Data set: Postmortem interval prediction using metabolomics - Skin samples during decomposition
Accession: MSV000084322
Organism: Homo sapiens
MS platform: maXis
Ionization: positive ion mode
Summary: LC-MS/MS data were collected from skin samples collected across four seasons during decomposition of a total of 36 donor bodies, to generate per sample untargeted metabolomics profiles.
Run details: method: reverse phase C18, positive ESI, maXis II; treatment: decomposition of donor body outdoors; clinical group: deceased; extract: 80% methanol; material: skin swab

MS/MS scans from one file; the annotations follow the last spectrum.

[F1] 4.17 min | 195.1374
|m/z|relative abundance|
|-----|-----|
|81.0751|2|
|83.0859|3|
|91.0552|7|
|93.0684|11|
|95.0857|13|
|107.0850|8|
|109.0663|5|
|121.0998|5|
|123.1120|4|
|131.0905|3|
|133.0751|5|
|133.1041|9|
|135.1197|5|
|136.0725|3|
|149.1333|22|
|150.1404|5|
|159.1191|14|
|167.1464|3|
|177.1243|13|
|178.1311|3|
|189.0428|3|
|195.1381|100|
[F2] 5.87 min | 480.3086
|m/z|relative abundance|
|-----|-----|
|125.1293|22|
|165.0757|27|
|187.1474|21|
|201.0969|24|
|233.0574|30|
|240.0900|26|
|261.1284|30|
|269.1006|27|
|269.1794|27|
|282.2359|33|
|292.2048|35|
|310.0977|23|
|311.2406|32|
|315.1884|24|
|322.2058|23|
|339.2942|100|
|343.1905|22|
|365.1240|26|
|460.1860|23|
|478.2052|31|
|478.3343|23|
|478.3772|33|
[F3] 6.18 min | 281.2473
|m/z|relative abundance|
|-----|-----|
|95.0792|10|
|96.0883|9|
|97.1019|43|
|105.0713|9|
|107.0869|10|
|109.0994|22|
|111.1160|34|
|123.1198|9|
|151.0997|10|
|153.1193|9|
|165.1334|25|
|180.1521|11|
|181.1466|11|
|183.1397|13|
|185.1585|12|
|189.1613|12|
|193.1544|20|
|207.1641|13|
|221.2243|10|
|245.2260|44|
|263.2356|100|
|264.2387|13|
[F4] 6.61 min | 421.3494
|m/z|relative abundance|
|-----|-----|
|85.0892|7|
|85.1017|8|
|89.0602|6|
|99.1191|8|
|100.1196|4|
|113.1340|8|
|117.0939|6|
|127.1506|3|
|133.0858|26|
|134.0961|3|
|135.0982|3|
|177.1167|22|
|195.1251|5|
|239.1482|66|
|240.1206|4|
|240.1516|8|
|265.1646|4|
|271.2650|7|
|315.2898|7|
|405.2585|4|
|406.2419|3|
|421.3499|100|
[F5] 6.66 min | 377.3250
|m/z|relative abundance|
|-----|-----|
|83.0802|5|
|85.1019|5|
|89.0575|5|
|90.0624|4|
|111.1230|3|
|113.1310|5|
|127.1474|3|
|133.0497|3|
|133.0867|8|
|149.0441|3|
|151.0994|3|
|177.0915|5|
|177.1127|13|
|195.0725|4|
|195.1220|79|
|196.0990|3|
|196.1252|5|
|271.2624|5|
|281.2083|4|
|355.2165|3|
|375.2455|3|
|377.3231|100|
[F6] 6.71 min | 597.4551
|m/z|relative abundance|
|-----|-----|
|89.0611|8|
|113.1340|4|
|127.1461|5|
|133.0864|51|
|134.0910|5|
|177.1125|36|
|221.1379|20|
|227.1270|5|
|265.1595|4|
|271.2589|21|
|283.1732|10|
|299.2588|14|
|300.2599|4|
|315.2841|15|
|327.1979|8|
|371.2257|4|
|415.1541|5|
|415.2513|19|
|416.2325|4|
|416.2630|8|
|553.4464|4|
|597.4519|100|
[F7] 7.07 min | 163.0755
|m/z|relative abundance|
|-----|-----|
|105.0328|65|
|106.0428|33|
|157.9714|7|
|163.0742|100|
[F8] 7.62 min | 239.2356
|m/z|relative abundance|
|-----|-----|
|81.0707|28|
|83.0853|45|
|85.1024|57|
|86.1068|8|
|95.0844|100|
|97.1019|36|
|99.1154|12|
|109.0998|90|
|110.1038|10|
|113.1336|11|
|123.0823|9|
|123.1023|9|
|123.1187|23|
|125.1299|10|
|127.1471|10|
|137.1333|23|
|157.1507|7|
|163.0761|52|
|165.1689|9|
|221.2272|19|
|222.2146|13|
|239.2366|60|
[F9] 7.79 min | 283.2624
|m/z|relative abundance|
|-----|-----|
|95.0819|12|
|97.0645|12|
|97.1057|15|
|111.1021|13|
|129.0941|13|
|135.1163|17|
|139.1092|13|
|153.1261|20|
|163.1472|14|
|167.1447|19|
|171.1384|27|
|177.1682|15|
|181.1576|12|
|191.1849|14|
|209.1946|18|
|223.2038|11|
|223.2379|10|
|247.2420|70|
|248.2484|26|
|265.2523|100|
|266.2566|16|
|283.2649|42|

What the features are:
F1 (195.1374): Ion formula C12H19O2+; adduct and structure open.
Fragment ions: 195.1381 precursor; 149.1333 C11H17+; 121.0998 C9H13+; 109.0663 C7H9O+; 107.0850 C8H11+; 95.0857 C7H11+; 93.0684 C7H9+; 91.0552 C7H7+; 83.0859 C6H11+
Possible structures for C12H18O2 [M+H]+ (probability): 5-[(2Z,5Z)-octa-2,5-dienyl]oxolan-2-one, CCC=CCC=CCC1CCC(=O)O1: 0.13; 3-butyl-5,6,7,7a-tetrahydro-3H-2-benzofuran-1-one, CCCCC1OC(=O)C2CCCC=C12: 0.09; C=CC1COC(=O)C2C(CC)CCC12: 0.05; other: 0.73
F2 (480.3086): Level 3: LPE 18:1 | C23H46NO7P | [M+H]+.
Fragment ions: 343.1905 C14H32O7P+; 311.2406 C22H31O+; 292.2048 C14H31NO3P+; 187.1474 C14H19+
F3 (281.2473): Ion formula C18H33O2+; adduct and structure open.
Fragment ions: 263.2356 C18H31O+; 245.2260 C18H29+; 221.2243 C16H29+; 183.1397 C11H19O2+; 111.1160 C8H15+; 107.0869 C8H11+; 105.0713 C8H9+; 97.1019 C7H13+
F4 (421.3494): Likely formula C23H48O6 ([M+H]+, ion C23H49O6+). Class: Organooxygen compounds. (p = 0.92).
Fragment ions: 421.3499 precursor; 315.2898 C19H39O3+; 271.2650 C17H35O2+; 265.1646 C12H25O6+; 239.1482 C10H23O6+; 113.1340 C8H17+; 85.1017 C6H13+
Possible structures for C23H48O6 [M+H]+ (probability): 2-[2-[2-[2-(2-tridecoxyethoxy)ethoxy]ethoxy]ethoxy]ethanol, CCCCCCCCCCCCCOCCOCCOCCOCCOCCO: 0.46; CC(C)CC(C)CC(C)CC(C)COCCOCCOCCOCCOCCO: 0.04; CC(C)CC(C)CCCC(C)CCOCCOCCOCCOCCOCCO: 0.03; other: 0.47
F5 (377.3250): Likely formula C21H44O5 ([M+H]+, ion C21H45O5+). (p = 0.95).
Fragment ions: 377.3231 precursor; 271.2624 C17H35O2+; 195.1220 C8H19O5+; 133.0497 C5H9O4+; 113.1310 C8H17+; 85.1019 C6H13+
Possible structures for C21H44O5 [M+H]+ (probability): 2-[2-[2-(2-tridecoxyethoxy)ethoxy]ethoxy]ethanol, CCCCCCCCCCCCCOCCOCCOCCOCCO: 0.38; 2-[2-[2-(2-tridecan-5-yloxyethoxy)ethoxy]ethoxy]ethanol, CCCCCCCCC(CCCC)OCCOCCOCCOCCO: 0.04; 1-[2-[2-[2-(2-pentoxyethoxy)ethoxy]ethoxy]ethoxy]octane, CCCCCCCCOCCOCCOCCOCCOCCCCC: 0.04; 1-[2-[2-[2-(2-hexoxyethoxy)ethoxy]ethoxy]ethoxy]heptane, CCCCCCCOCCOCCOCCOCCOCCCCCC: 0.04; 2-[2-[2-(2-tridecan-6-yloxyethoxy)ethoxy]ethoxy]ethanol, CCCCCCCC(CCCCC)OCCOCCOCCOCCO: 0.04; other: 0.46
F6 (597.4551): Likely formula C31H64O10 ([M+H]+, ion C31H65O10+). (p = 0.93).
Fragment ions: 597.4519 precursor; 415.2513 C18H39O10+; 371.2257 C16H35O9+; 299.2588 C18H35O3+; 283.1732 C12H27O7+; 265.1595 C19H21O+; 227.1270 C12H19O4+; 221.1379 C10H21O5+; 177.1125 C8H17O4+; 133.0864 C6H13O3+; 113.1340 C8H17+; 89.0611 C4H9O2+
Possible structures for C31H64O10 [M+H]+ (probability): CCCCCCCCCCCCCOCCOCCOCCOCCOCCOCCOCCOCCOCCO: 0.16; CC(C)CCCCCCCCCCOCCOCCOCCOCCOCCOCCOCCOCCOCCO: 0.05; other: 0.79
F7 (163.0755): Likely formula C10H10O2 ([M+H]+, ion C10H11O2+).
Fragment ions: 163.0742 precursor; 105.0328 C7H5O+
Possible structures for C10H10O2 [M+H]+ (probability): Benzoylacetone, CC(=O)CC(=O)c1ccccc1: 0.40; Allyl benzoate, C=CCOC(=O)c1ccccc1: 0.11; 1-hexa-1,3,5-triynoxybutan-2-ol, C#CC#CC#COCC(O)CC: 0.08; other: 0.41
F8 (239.2356): Ion formula C16H31O+; adduct and structure open. (p = 1.00).
Fragment ions: 239.2366 precursor; 221.2272 C16H29+; 137.1333 C10H17+; 127.1471 C9H19+; 123.1187 C9H15+; 113.1336 C8H17+; 109.0998 C8H13+; 99.1154 C7H15+; 97.1019 C7H13+; 95.0844 C7H11+; 85.1024 C6H13+; 83.0853 C6H11+; 81.0707 C6H9+
F9 (283.2624): Ion formula C18H35O2+; adduct and structure open. (p = 1.00).
Fragment ions: 283.2649 precursor; 265.2523 C18H33O+; 247.2420 C18H31+; 223.2038 C15H27O+; 181.1576 C12H21O+; 171.1384 C10H19O2+; 167.1447 C11H19O+; 153.1261 C10H17O+; 135.1163 C10H15+; 97.0645 C6H9O+
